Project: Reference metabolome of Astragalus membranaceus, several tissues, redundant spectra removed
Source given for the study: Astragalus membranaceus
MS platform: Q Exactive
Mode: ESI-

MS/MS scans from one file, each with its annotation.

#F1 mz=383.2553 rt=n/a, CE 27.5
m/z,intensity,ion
59.014,999,C2H3O2-
323.234,387,C18H31N2O3- loss of C2H4O2
Call: Ion formula probably C20H35N2O5-. Estimated probability 0.82.

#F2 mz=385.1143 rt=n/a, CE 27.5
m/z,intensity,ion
181.051,999,C9H9O4-
166.027,278,C8H6O4-•
Call: Likely formula C17H22O10 ([M-H]-, ion C17H21O10-). Likely class: Organooxygen compounds. Estimated probability 0.98.

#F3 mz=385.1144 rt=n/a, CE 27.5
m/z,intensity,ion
385.114,999,C17H21O10- precursor
134.037,693,C8H6O2-•
193.051,665,C10H9O4-
209.067,553,C7H13O7-
85.029,325,C4H5O2-
129.019,232,C5H5O4-
99.009,108,C4H3O3-
149.061,105,C9H9O2-
191.056,93,C7H11O6-
97.029,85,C5H5O2-
71.014,69,C3H3O2-
57.034,68,C3H5O-
87.009,66,C3H3O3-
117.035,52,C8H5O-
72.993,51,C2HO3-
111.009,46,C5H3O3-
159.030,44,C6H7O5-
115.040,43,C5H7O3-
69.034,41,C4H5O-
141.019,40,C6H5O4-
59.014,38,C2H3O2-
83.014,33,C4H3O2-
178.027,33,
175.040,28,C10H7O3-
Call: Likely formula C17H22O10 ([M-H]-, ion C17H21O10-). Estimated probability 0.99.

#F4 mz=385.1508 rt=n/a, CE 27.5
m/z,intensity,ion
59.014,999,C2H3O2-
135.030,65,C4H7O5-
Call: Ion formula C18H25O9-; adduct and structure open. Estimated probability 0.98.

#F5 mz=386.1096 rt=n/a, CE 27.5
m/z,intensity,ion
386.110,999,C16H20NO10- precursor
136.040,995,C7H6NO2-
249.062,207,C9H13O8-
85.029,187,C4H5O2-
113.024,163,C5H5O3-
92.050,157,C6H6N-
75.009,147,C2H3O3-
59.014,143,C2H3O2-
71.014,114,C3H3O2-
99.009,95,C4H3O3-
95.014,57,C5H3O2-
89.024,40,C3H5O3-
Call: Ion formula C16H20NO10-; adduct and structure open. Likely class: Organooxygen compounds. Estimated probability 0.97.
